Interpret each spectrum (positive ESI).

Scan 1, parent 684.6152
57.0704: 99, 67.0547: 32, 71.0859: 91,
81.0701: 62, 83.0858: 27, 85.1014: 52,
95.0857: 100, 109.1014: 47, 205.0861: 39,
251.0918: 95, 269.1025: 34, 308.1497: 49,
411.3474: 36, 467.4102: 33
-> Ion formula C41H82NO6+; adduct and structure open. Class: Glycerolipids. RT 7.3 min.
Peak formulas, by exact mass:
57.0704: C4H9+
67.0547: C5H7+
71.0859: C5H11+
81.0701: C6H9+
83.0858: C6H11+
85.1014: C6H13+
95.0857: C7H11+
109.1014: C8H13+
205.0861: C12H13O3+
411.3474: C25H47O4+
467.4102: C29H55O4+

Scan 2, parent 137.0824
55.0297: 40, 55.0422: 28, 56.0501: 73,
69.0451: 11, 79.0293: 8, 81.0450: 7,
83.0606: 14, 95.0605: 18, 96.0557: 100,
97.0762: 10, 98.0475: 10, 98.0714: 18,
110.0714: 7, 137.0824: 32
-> Ion formula C6H9N4+; adduct and structure open. RT 7.7 min.
Peak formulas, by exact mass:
55.0297: C2H3N2+
56.0501: C3H6N+
69.0451: C3H5N2+
79.0293: C4H3N2+
81.0450: C4H5N2+
83.0606: C4H7N2+
95.0605: C5H7N2+
96.0557: C4H6N3+
97.0762: C5H9N2+
98.0714: C4H8N3+
110.0714: C5H8N3+

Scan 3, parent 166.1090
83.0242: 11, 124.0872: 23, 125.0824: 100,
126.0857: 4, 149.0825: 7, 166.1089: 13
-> Ion formula C7H12N5+; adduct and structure open. RT 7.5 min.
Peak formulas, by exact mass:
124.0872: C6H10N3+
125.0824: C5H9N4+
149.0825: C7H9N4+
166.1089: C7H12N5+ precursor

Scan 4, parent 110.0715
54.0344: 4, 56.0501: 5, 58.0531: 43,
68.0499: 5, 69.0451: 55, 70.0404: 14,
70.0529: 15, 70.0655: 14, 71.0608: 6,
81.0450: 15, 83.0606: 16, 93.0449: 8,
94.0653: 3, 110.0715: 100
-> Ion formula C5H8N3+; adduct and structure open. RT 7.7 min.
Peak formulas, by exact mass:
54.0344: C3H4N+
56.0501: C3H6N+
68.0499: C4H6N+
69.0451: C3H5N2+
70.0655: C4H8N+
71.0608: C3H7N2+
81.0450: C4H5N2+
83.0606: C4H7N2+
93.0449: C5H5N2+
110.0715: C5H8N3+ precursor

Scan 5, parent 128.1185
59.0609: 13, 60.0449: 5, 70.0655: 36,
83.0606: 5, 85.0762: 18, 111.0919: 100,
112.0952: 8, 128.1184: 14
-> Ion formula C6H14N3+; adduct and structure open. RT 7.5 min.
Peak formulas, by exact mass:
59.0609: C2H7N2+
70.0655: C4H8N+
83.0606: C4H7N2+
85.0762: C4H9N2+
111.0919: C6H11N2+
128.1184: C6H14N3+ precursor
Possible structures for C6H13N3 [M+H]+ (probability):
2-(2-methyl-4,5-dihydroimidazol-1-yl)ethanamine, CC1=NCCN1CCN: 0.10
none of these: 0.90

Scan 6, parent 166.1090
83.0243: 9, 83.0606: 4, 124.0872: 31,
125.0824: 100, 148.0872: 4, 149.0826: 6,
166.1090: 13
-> Ion formula C7H12N5+; adduct and structure open. RT 7.3 min.
Peak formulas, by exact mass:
83.0606: C4H7N2+
124.0872: C6H10N3+
125.0824: C5H9N4+
149.0826: C7H9N4+
166.1090: C7H12N5+ precursor

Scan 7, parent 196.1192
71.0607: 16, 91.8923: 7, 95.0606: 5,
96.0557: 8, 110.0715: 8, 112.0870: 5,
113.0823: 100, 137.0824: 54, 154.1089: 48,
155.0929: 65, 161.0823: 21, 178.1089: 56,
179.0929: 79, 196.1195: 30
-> Ion formula C8H14N5O+; adduct and structure open. RT 7.8 min.
Peak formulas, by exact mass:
71.0607: C3H7N2+
95.0606: C5H7N2+
96.0557: C4H6N3+
110.0715: C5H8N3+
112.0870: C5H10N3+
113.0823: C4H9N4+
137.0824: C6H9N4+
154.1089: C6H12N5+
155.0929: C6H11N4O+
161.0823: C8H9N4+
178.1089: C8H12N5+
179.0929: C8H11N4O+
196.1195: C8H14N5O+ precursor

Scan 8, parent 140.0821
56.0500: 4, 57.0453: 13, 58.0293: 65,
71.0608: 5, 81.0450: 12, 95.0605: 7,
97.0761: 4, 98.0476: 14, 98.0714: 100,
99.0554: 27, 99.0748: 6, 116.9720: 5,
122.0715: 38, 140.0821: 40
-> Ion formula C6H10N3O+; adduct and structure open. RT 7.4 min.
Peak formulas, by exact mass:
56.0500: C3H6N+
57.0453: C2H5N2+
58.0293: C2H4NO+
71.0608: C3H7N2+
81.0450: C4H5N2+
95.0605: C5H7N2+
97.0761: C5H9N2+
98.0714: C4H8N3+
99.0554: C4H7N2O+
122.0715: C6H8N3+
140.0821: C6H10N3O+ precursor

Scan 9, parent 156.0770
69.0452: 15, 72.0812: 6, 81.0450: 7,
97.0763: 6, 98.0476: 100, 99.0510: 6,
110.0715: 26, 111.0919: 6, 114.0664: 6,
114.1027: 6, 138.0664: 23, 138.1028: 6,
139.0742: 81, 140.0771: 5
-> Ion C6H10N3O2+, likely [M+H]+ of C6H9N3O2; structure open. RT 7.5 min.
Peak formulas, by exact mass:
69.0452: C3H5N2+
72.0812: C4H10N+
81.0450: C4H5N2+
97.0763: C5H9N2+
110.0715: C5H8N3+
114.0664: C4H8N3O+
138.0664: C6H8N3O+
139.0742: C6H9N3O+•

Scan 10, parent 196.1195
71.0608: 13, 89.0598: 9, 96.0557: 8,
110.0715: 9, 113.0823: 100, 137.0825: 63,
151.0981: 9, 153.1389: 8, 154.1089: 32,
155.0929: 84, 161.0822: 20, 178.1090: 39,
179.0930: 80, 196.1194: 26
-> Ion formula C8H14N5O+; adduct and structure open. RT 7.5 min.
Peak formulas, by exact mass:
71.0608: C3H7N2+
96.0557: C4H6N3+
110.0715: C5H8N3+
113.0823: C4H9N4+
137.0825: C6H9N4+
151.0981: C7H11N4+
154.1089: C6H12N5+
155.0929: C6H11N4O+
161.0822: C8H9N4+
178.1090: C8H12N5+
179.0930: C8H11N4O+
196.1194: C8H14N5O+ precursor

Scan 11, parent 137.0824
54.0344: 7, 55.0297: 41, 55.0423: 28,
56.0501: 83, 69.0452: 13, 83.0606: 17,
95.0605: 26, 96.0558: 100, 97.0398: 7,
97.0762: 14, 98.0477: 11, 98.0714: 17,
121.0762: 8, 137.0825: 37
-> Ion formula C6H9N4+; adduct and structure open. RT 7.3 min.
Peak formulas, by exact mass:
54.0344: C3H4N+
55.0297: C2H3N2+
56.0501: C3H6N+
69.0452: C3H5N2+
83.0606: C4H7N2+
95.0605: C5H7N2+
96.0558: C4H6N3+
97.0762: C5H9N2+
98.0714: C4H8N3+
137.0825: C6H9N4+ precursor

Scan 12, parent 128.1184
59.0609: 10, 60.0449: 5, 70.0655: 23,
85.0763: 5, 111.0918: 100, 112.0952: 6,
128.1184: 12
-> Ion formula C6H14N3+; adduct and structure open. RT 7.9 min.
Peak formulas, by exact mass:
59.0609: C2H7N2+
70.0655: C4H8N+
85.0763: C4H9N2+
111.0918: C6H11N2+
128.1184: C6H14N3+ precursor
Possible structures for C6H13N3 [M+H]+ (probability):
2-(2-methyl-4,5-dihydroimidazol-1-yl)ethanamine, CC1=NCCN1CCN: 0.10
none of these: 0.90

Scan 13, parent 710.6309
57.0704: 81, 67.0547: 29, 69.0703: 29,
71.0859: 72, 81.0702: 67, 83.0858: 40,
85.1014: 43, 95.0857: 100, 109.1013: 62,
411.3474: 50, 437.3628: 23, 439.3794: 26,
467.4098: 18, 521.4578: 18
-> [M+NH4]+ of TG 40:1, C43H80O6 (rule-based lipid annotation). Sum composition; the individual chains are not resolved. RT 8.0 min.
Peak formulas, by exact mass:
57.0704: C4H9+
67.0547: C5H7+
69.0703: C5H9+
71.0859: C5H11+
81.0702: C6H9+
83.0858: C6H11+
85.1014: C6H13+
95.0857: C7H11+
109.1013: C8H13+
411.3474: C25H47O4+
437.3628: C27H49O4+
439.3794: C27H51O4+
467.4098: C29H55O4+
521.4578: C33H61O4+

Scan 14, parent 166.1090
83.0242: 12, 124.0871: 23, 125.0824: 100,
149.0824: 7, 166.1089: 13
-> Ion formula C7H12N5+; adduct and structure open. RT 7.9 min.
Peak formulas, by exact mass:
124.0871: C6H10N3+
125.0824: C5H9N4+
149.0824: C7H9N4+
166.1089: C7H12N5+ precursor

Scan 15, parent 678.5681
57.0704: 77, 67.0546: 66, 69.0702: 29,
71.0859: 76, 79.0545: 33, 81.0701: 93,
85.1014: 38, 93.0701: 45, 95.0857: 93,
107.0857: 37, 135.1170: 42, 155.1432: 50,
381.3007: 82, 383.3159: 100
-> Lipid: TG 38:3 (C41H72O6, [M+NH4]+). RT 7.9 min.
Peak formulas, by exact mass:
57.0704: C4H9+
67.0546: C5H7+
69.0702: C5H9+
71.0859: C5H11+
79.0545: C6H7+
81.0701: C6H9+
85.1014: C6H13+
93.0701: C7H9+
95.0857: C7H11+
107.0857: C8H11+
135.1170: C10H15+
155.1432: C10H19O+
381.3007: C23H41O4+
383.3159: C23H43O4+

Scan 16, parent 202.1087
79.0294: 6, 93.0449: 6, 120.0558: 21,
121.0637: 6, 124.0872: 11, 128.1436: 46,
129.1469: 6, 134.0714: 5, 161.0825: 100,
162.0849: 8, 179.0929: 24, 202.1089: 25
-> Ion formula C10H12N5+; adduct and structure open. RT 7.4 min.
Peak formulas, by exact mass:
79.0294: C4H3N2+
93.0449: C5H5N2+
120.0558: C6H6N3+
124.0872: C6H10N3+
134.0714: C7H8N3+
161.0825: C8H9N4+
202.1089: C10H12N5+ precursor

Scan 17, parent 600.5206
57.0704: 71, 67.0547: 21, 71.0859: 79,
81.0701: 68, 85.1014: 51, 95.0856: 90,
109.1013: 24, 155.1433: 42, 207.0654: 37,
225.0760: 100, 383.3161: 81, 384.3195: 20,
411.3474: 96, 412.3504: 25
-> Lipid: TG 32:0 (C35H66O6, [M+NH4]+). RT 7.4 min.
Peak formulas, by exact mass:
57.0704: C4H9+
67.0547: C5H7+
71.0859: C5H11+
81.0701: C6H9+
85.1014: C6H13+
95.0856: C7H11+
109.1013: C8H13+
155.1433: C10H19O+
383.3161: C23H43O4+
411.3474: C25H47O4+

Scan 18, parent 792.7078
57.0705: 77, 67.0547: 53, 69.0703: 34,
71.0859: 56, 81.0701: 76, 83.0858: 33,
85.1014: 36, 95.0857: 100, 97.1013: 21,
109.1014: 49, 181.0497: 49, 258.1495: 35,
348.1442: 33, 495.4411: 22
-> Ion formula C49H94NO6+; adduct and structure open. Class: Glycerolipids. RT 7.3 min.
Peak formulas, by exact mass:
57.0705: C4H9+
67.0547: C5H7+
69.0703: C5H9+
71.0859: C5H11+
81.0701: C6H9+
83.0858: C6H11+
85.1014: C6H13+
95.0857: C7H11+
97.1013: C7H13+
109.1014: C8H13+
181.0497: C9H9O4+
258.1495: C16H20NO2+
495.4411: C31H59O4+

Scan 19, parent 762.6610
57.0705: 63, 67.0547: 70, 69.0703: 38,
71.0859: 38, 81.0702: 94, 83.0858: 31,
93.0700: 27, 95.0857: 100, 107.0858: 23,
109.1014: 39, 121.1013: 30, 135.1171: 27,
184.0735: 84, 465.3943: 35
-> Formula only (level 4): ion C47H88NO6+; adduct uncertain. RT 7.3 min.
Peak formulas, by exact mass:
57.0705: C4H9+
67.0547: C5H7+
69.0703: C5H9+
71.0859: C5H11+
81.0702: C6H9+
83.0858: C6H11+
93.0700: C7H9+
95.0857: C7H11+
107.0858: C8H11+
109.1014: C8H13+
121.1013: C9H13+
135.1171: C10H15+
184.0735: C9H12O4+•
465.3943: C29H53O4+

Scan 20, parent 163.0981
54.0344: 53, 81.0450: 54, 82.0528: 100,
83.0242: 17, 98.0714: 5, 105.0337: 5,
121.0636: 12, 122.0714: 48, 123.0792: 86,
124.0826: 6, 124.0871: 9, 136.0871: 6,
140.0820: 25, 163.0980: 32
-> Ion formula C8H11N4+; adduct and structure open. RT 7.6 min.
Peak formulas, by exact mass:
54.0344: C3H4N+
81.0450: C4H5N2+
98.0714: C4H8N3+
121.0636: C6H7N3+•
122.0714: C6H8N3+
123.0792: C6H9N3+•
124.0871: C6H10N3+
136.0871: C7H10N3+
163.0980: C8H11N4+ precursor

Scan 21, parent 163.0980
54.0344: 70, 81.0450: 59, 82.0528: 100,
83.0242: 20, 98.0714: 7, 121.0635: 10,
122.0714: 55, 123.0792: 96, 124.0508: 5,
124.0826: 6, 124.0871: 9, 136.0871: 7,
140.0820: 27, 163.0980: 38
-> Ion formula C8H11N4+; adduct and structure open. RT 7.8 min.
Peak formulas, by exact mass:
54.0344: C3H4N+
81.0450: C4H5N2+
98.0714: C4H8N3+
121.0635: C6H7N3+•
122.0714: C6H8N3+
123.0792: C6H9N3+•
124.0871: C6H10N3+
136.0871: C7H10N3+
163.0980: C8H11N4+ precursor

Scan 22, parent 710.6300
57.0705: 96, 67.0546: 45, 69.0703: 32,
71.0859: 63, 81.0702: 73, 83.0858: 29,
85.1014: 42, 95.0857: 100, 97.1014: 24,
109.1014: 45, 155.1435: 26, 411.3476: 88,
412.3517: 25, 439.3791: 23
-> Level 3: TG 40:1 | C43H80O6 | [M+NH4]+. RT 7.6 min.
Peak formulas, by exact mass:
57.0705: C4H9+
67.0546: C5H7+
69.0703: C5H9+
71.0859: C5H11+
81.0702: C6H9+
83.0858: C6H11+
85.1014: C6H13+
95.0857: C7H11+
97.1014: C7H13+
109.1014: C8H13+
155.1435: C10H19O+
411.3476: C25H47O4+
439.3791: C27H51O4+

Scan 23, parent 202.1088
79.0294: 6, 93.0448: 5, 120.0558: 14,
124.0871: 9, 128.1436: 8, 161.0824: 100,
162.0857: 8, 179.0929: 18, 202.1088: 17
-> Ion formula C10H12N5+; adduct and structure open. RT 7.8 min.
Peak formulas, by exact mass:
79.0294: C4H3N2+
93.0448: C5H5N2+
120.0558: C6H6N3+
124.0871: C6H10N3+
161.0824: C8H9N4+
202.1088: C10H12N5+ precursor

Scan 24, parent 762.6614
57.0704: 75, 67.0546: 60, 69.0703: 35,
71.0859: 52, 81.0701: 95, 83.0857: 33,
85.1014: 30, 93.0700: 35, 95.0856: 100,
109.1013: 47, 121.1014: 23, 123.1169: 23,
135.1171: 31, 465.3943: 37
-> Ion C47H88NO6+, likely [M+NH4]+ of C47H84O6; structure open. Class: Glycerolipids. RT 7.9 min.
Peak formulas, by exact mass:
57.0704: C4H9+
67.0546: C5H7+
69.0703: C5H9+
71.0859: C5H11+
81.0701: C6H9+
83.0857: C6H11+
85.1014: C6H13+
93.0700: C7H9+
95.0856: C7H11+
109.1013: C8H13+
121.1014: C9H13+
123.1169: C9H15+
135.1171: C10H15+
465.3943: C29H53O4+

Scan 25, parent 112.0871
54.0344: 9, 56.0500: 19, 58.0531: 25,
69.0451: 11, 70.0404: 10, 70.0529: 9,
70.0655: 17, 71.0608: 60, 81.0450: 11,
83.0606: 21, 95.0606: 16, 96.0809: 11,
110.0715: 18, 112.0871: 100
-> Ion formula C5H10N3+; adduct and structure open. RT 7.5 min.
Peak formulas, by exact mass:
54.0344: C3H4N+
56.0500: C3H6N+
69.0451: C3H5N2+
70.0655: C4H8N+
71.0608: C3H7N2+
81.0450: C4H5N2+
83.0606: C4H7N2+
95.0606: C5H7N2+
112.0871: C5H10N3+ precursor

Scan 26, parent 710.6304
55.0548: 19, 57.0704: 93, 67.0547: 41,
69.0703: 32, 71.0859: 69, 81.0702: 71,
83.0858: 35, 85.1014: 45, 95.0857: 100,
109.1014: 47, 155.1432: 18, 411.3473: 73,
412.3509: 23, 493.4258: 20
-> Level 3: TG 40:1 | C43H80O6 | [M+NH4]+. RT 7.4 min.
Peak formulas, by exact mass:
55.0548: C4H7+
57.0704: C4H9+
67.0547: C5H7+
69.0703: C5H9+
71.0859: C5H11+
81.0702: C6H9+
83.0858: C6H11+
85.1014: C6H13+
95.0857: C7H11+
109.1014: C8H13+
155.1432: C10H19O+
411.3473: C25H47O4+
493.4258: C31H57O4+

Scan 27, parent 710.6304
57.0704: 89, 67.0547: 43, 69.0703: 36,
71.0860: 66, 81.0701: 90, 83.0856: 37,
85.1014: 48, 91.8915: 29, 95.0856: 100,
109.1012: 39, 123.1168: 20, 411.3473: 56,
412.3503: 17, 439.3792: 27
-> Level 3: TG 40:1 | C43H80O6 | [M+NH4]+. RT 7.8 min.
Peak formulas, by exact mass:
57.0704: C4H9+
67.0547: C5H7+
69.0703: C5H9+
71.0860: C5H11+
81.0701: C6H9+
83.0856: C6H11+
85.1014: C6H13+
95.0856: C7H11+
109.1012: C8H13+
123.1168: C9H15+
411.3473: C25H47O4+
439.3792: C27H51O4+

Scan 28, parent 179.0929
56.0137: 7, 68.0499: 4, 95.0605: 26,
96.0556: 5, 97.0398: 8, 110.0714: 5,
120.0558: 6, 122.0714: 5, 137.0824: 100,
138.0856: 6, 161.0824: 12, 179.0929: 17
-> Ion formula C8H11N4O+; adduct and structure open. RT 7.8 min.
Peak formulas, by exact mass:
56.0137: C2H2NO+
68.0499: C4H6N+
95.0605: C5H7N2+
96.0556: C4H6N3+
97.0398: C4H5N2O+
110.0714: C5H8N3+
120.0558: C6H6N3+
122.0714: C6H8N3+
137.0824: C6H9N4+
161.0824: C8H9N4+
179.0929: C8H11N4O+ precursor

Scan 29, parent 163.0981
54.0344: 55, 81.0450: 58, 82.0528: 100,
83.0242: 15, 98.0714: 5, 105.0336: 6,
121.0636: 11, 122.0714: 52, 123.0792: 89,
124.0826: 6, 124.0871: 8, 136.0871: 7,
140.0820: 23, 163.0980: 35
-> Ion formula C8H11N4+; adduct and structure open. RT 7.3 min.
Peak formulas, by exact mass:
54.0344: C3H4N+
81.0450: C4H5N2+
98.0714: C4H8N3+
121.0636: C6H7N3+•
122.0714: C6H8N3+
123.0792: C6H9N3+•
124.0871: C6H10N3+
136.0871: C7H10N3+
163.0980: C8H11N4+ precursor

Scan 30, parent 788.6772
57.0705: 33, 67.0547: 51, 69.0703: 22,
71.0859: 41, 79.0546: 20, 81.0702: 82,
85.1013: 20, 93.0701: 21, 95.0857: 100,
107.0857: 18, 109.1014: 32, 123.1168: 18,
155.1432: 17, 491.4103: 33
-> Lipid: TG 46:4 (C49H86O6, [M+NH4]+). Only the total of carbons and double bonds is known. RT 7.5 min.
Peak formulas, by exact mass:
57.0705: C4H9+
67.0547: C5H7+
69.0703: C5H9+
71.0859: C5H11+
79.0546: C6H7+
81.0702: C6H9+
85.1013: C6H13+
93.0701: C7H9+
95.0857: C7H11+
107.0857: C8H11+
109.1014: C8H13+
123.1168: C9H15+
155.1432: C10H19O+
491.4103: C31H55O4+

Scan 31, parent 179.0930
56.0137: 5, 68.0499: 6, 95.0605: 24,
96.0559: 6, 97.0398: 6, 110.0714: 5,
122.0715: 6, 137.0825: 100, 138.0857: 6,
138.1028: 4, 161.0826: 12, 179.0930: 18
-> Ion formula C8H11N4O+; adduct and structure open. RT 7.2 min.
Peak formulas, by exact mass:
56.0137: C2H2NO+
68.0499: C4H6N+
95.0605: C5H7N2+
96.0559: C4H6N3+
97.0398: C4H5N2O+
110.0714: C5H8N3+
122.0715: C6H8N3+
137.0825: C6H9N4+
161.0826: C8H9N4+
179.0930: C8H11N4O+ precursor

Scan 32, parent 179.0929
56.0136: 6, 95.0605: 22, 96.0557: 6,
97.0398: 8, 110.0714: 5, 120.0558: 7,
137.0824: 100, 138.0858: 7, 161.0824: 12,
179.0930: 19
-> Ion formula C8H11N4O+; adduct and structure open. RT 7.6 min.
Peak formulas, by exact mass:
56.0136: C2H2NO+
95.0605: C5H7N2+
96.0557: C4H6N3+
97.0398: C4H5N2O+
110.0714: C5H8N3+
120.0558: C6H6N3+
137.0824: C6H9N4+
161.0824: C8H9N4+
179.0930: C8H11N4O+ precursor

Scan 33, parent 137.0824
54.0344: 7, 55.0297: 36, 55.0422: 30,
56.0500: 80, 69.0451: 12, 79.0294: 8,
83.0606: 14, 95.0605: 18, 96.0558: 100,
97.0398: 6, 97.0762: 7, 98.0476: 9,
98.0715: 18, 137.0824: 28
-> Ion formula C6H9N4+; adduct and structure open. RT 7.5 min.
Peak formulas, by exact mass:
54.0344: C3H4N+
55.0297: C2H3N2+
56.0500: C3H6N+
69.0451: C3H5N2+
79.0294: C4H3N2+
83.0606: C4H7N2+
95.0605: C5H7N2+
96.0558: C4H6N3+
97.0762: C5H9N2+
98.0715: C4H8N3+

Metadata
Source: Mus musculus
Acquired on: Q Exactive
Method: C18 positive mode DDA Q Exactive
Data set: Maternal Infant Mouse Antibiotics
